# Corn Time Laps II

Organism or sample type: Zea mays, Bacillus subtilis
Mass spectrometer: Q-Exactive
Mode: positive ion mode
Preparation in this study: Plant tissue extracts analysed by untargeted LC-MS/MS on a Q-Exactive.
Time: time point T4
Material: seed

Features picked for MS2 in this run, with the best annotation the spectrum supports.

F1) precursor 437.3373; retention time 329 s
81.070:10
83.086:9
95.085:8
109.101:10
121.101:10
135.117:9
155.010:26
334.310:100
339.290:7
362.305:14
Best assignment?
Fragments: 362.305 C23H40NO2+, 334.310 C22H40NO+. C25H45N2O4+; most likely C25H44N2O4 as [M+H]+. No structure assigned. Class: Carboxylic acids and derivatives.
Candidates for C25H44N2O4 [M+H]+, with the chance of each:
- CCCCCC=CCC=CCCCCCCCC(=O)NC(C(=O)NCC(=O)O)C(C)C (in silico): 15%
- something else: 85%

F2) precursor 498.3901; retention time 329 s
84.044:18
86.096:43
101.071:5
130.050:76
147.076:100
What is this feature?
Fragments: 147.076 C5H11N2O3+, 130.050 C5H8NO3+, 101.071 C4H9N2O+, 86.096 C5H12N+, 84.044 C4H6NO+. The ion is C27H52N3O5+. Class: Carboxylic acids and derivatives.

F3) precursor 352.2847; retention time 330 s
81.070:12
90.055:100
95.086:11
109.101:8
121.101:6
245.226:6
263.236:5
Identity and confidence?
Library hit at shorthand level: FA 18:2 amide of alanine | C21H37NO3 | [M+H]+.

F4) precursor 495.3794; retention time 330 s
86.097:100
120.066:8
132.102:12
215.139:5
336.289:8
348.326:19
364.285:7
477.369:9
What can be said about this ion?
Fragment formulas: 348.326 C23H42NO+, 132.102 C6H14NO2+, 86.097 C5H12N+. C28H51N2O5+; most likely C28H50N2O5 as [M+H]+. No structure assigned.
Candidates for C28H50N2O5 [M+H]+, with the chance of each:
- CCCCCC=CCC=CCCCCCCCC(=O)NC(C(=O)NC(C(=O)O)C(C)O)C(C)CC (in silico): 14%
- CCCCCC=CCC=CCCCCCCCC(=O)NC(CC(C)C)C(=O)NC(C(=O)O)C(C)O (in silico): 7%
- something else: 79%

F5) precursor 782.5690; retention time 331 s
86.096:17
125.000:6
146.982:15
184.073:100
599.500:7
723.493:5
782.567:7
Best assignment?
Peaks explained: 723.493 C39H73NaO8P+, 599.500 C37H68NaO4+, 146.982 C2H5NaO4P+, 86.096 C5H12N+. The ion is C42H82NNaO8P+.

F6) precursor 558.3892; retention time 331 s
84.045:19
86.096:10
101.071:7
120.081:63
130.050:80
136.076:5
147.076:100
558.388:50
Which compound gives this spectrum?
Fragments: 147.076 C5H11N2O3+, 130.050 C5H8NO3+. The ion is C32H52N3O5+.

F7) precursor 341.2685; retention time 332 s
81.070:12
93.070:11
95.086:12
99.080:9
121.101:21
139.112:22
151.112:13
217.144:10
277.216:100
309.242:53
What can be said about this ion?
C20H37O4+; most likely C20H36O4 as [M+H]+. No structure assigned.

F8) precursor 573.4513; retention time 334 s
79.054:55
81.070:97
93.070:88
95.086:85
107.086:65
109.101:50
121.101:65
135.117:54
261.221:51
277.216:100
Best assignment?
Level 3: related to the [M+H]+ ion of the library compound, CC(=O)OC(C)(C)C1CCC(C)(C2CCC3(C)C2CCC2C4(C)CCC(O)C(C)(C)C4CCC23C)O1, with +C4H6O (+70.0419 Da). Likely C36H60O5, observed as [M+H]+. The link is tentative.

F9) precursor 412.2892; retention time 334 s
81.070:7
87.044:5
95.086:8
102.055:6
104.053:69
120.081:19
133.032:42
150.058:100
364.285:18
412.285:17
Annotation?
Losses: CH4S (methanethiol) to 364.285. Level 3: C23H41NO3S | [M+H]+ | FA 18:2 amide of methionine or isomer. The chain is known only by its carbons and double bonds.

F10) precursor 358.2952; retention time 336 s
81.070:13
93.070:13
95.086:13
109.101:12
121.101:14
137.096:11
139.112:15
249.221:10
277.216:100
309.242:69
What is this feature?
Fragments: 309.242 C19H33O3+, 277.216 C18H29O2+, 139.112 C9H15O+. The ion is C20H40NO4+.

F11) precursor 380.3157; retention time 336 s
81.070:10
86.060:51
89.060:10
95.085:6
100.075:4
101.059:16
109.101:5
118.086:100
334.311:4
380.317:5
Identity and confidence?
Main product ions: 334.311 C22H40NO+, 118.086 C5H12NO2+, 109.101 C8H13+, 95.085 C7H11+, 86.060 C4H8NO+, 81.070 C6H9+. Tentative: FA 18:2 amide of valine (C23H41NO3, [M+H]+).

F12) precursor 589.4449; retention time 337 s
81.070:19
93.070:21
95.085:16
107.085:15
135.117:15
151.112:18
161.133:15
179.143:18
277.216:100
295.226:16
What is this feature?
Fragments: 277.216 C18H29O2+, 93.070 C7H9+. The ion is C36H61O6+.

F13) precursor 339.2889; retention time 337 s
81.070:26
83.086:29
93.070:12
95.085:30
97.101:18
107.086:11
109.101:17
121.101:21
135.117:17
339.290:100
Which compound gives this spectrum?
Peaks explained: 95.085 C7H11+, 83.086 C6H11+. The ion is C21H39O3+. Possibly formed in the source.

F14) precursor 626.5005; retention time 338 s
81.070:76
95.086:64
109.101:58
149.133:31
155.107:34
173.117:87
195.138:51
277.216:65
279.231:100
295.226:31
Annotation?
Peaks explained: 279.231 C18H31O2+, 173.117 C9H17O3+. C36H68NO7+; most likely C36H64O7 as [M+NH4]+. No structure assigned. Class: Fatty Acyls.

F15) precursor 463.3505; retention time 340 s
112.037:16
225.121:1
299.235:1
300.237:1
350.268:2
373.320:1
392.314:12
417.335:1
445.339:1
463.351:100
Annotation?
Peaks explained: 445.339 C25H46N2NaO3+, 392.314 C22H43NNaO3+, 299.235 C19H32NaO+, 225.121 C9H18N2NaO3+, 112.037 C3H7NNaO2+. C25H48N2NaO4+; most likely C25H48N2O4 as [M+Na]+. No structure assigned.
Candidates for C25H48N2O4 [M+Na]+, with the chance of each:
- CCCCCCCCCCCCCCCC(=O)NC(C(=O)NC(C)C(=O)O)C(C)CC (in silico): 7%
- CCCCCCCCCCCCCCCC(=O)NC(CC(C)C)C(=O)NC(C)C(=O)O (in silico): 6%
- something else: 87%

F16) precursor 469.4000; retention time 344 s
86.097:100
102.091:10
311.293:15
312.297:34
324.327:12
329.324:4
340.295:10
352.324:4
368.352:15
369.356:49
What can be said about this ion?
Unassigned.

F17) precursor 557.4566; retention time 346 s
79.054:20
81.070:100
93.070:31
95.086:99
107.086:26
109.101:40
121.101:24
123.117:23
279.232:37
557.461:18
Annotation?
Fragments: 279.232 C18H31O2+, 109.101 C8H13+, 107.086 C8H11+, 95.086 C7H11+, 93.070 C7H9+, 81.070 C6H9+. The ion is C36H61O4+.

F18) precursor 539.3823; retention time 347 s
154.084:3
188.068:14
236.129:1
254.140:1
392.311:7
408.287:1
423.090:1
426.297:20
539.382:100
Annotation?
Peaks explained: 426.297 C25H41NNaO3+, 188.068 C9H11NNaO2+. C31H52N2NaO4+; most likely C31H52N2O4 as [M+Na]+. No structure assigned.
Candidates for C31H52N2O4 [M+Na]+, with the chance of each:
- CCCCCCCCCCCCCCCC(=O)NC(C(=O)NC(Cc1ccccc1)C(=O)O)C(C)CC (in silico): 5%
- CCCCCCCCCCCCCCCC(=O)NC(CC(C)C)C(=O)NC(Cc1ccccc1)C(=O)O (in silico): 3%
- CCCCCCCCCCCCCCCC(=O)NC(Cc1ccccc1)C(=O)NC(CC(C)C)C(=O)O (in silico): 3%
- something else: 89%

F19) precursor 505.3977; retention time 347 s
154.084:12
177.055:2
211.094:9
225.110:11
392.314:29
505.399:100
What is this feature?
C28H54N2NaO4+; most likely C28H54N2O4 as [M+Na]+. No structure assigned.

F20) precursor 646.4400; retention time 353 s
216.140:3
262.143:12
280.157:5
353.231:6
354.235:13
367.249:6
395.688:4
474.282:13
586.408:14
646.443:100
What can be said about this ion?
No confident match or formula.

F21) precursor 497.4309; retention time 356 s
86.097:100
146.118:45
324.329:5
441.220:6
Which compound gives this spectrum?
Fragments: 146.118 C7H16NO2+, 86.097 C5H12N+. C29H57N2O4+; most likely C29H56N2O4 as [M+H]+. No structure assigned. Class: Carboxylic acids and derivatives.

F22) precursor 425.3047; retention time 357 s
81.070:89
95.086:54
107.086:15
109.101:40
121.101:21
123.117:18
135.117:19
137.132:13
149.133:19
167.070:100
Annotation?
Fragment formulas: 167.070 C9H11O3+, 95.086 C7H11+, 81.070 C6H9+. C28H41O3+; most likely C28H40O3 as [M+H]+. No structure assigned.
Candidates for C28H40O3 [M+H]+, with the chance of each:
- COC1=CC(=O)C(C)=C(CC=C(C)CCC=C(C)CCC=C(C)CCC=C(C)C)C1=O: 45%
- COC1=CC(=O)C(CC=C(C)CCC=C(C)CCC=C(C)CCC=C(C)C)=C(C)C1=O (in silico): 3%
- something else: 52%

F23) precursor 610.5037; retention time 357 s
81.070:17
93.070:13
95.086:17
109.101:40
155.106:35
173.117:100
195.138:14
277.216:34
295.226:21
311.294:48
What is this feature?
Main product ions: 311.294 C20H39O2+, 173.117 C9H17O3+, 109.101 C8H13+. C36H68NO6+; most likely C36H64O6 as [M+NH4]+. No structure assigned.

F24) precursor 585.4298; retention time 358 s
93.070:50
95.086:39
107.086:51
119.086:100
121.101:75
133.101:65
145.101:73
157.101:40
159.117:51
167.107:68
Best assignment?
Main product ions: 159.117 C12H15+, 145.101 C11H13+, 133.101 C10H13+, 121.101 C9H13+, 119.086 C9H11+, 107.086 C8H11+. C40H56O3, [M+H]+: Antheraxanthin or an isomer (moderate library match). CC(C=CC1=C(C)CC(O)CC1(C)C)=CC=CC(C)=CC=CC=C(C)C=CC=C(C)C=CC12OC1(C)CC(O)CC2(C)C

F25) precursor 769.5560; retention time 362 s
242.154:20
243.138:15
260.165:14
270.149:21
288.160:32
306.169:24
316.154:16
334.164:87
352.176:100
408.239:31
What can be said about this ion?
Not annotated.

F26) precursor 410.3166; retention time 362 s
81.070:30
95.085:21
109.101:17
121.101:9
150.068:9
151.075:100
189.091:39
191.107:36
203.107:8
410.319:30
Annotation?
Fragments: 189.091 C12H13O2+, 151.075 C9H11O2+. Formula only (level 4): ion C28H42O2+; adduct uncertain.

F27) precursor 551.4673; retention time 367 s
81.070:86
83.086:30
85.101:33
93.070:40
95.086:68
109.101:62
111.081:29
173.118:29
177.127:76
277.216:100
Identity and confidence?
Fragment formulas: 277.216 C18H29O2+, 177.127 C12H17O+, 81.070 C6H9+. Ion formula probably C34H63O5+.

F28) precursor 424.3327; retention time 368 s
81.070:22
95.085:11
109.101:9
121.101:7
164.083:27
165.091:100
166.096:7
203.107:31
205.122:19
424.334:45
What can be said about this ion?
Peaks explained: 205.122 C13H17O2+, 203.107 C13H15O2+, 165.091 C10H13O2+, 109.101 C8H13+, 95.085 C7H11+, 81.070 C6H9+. The ion is best explained as C29H44O2+.

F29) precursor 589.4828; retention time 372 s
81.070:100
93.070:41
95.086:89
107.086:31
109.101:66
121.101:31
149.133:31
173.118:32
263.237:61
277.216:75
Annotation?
Main product ions: 277.216 C18H29O2+, 95.086 C7H11+, 81.070 C6H9+. Formula only (level 4): ion C37H65O5+; adduct uncertain.

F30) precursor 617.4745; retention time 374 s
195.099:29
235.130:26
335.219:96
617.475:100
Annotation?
Fragments: 335.219 C18H32NaO4+, 235.130 C12H20NaO3+, 195.099 C9H16NaO3+. The ion is C36H66NaO6+.

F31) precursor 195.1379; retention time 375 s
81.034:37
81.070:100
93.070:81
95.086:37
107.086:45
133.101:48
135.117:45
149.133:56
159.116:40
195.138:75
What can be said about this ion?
Main product ions: 93.070 C7H9+, 81.070 C6H9+. The ion is C12H19O2+.

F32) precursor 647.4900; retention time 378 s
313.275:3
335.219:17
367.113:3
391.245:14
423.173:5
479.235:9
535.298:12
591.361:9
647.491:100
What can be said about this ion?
No annotation.

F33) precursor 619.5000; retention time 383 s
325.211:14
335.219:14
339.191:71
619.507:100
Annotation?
No confident match or formula.

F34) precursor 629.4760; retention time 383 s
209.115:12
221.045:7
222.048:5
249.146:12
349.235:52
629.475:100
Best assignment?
Unassigned.

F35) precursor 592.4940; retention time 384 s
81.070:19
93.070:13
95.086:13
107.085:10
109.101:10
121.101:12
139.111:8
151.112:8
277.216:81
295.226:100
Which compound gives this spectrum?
Main product ions: 295.226 C18H31O3+, 277.216 C18H29O2+, 121.101 C9H13+, 95.086 C7H11+, 93.070 C7H9+, 81.070 C6H9+. C36H66NO5+; most likely C36H62O5 as [M+NH4]+. No structure assigned.

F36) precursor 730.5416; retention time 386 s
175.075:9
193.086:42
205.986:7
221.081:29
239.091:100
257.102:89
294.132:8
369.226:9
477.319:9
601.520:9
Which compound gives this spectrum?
No annotation.

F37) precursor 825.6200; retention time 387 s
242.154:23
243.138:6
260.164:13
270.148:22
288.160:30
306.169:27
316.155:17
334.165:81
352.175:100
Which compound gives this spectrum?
Unknown.

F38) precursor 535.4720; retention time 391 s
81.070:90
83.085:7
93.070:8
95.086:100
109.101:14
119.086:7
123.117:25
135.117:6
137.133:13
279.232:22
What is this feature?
Assigned ions: 279.232 C18H31O2+, 123.117 C9H15+, 95.086 C7H11+, 81.070 C6H9+. Ion formula probably C34H63O4+.
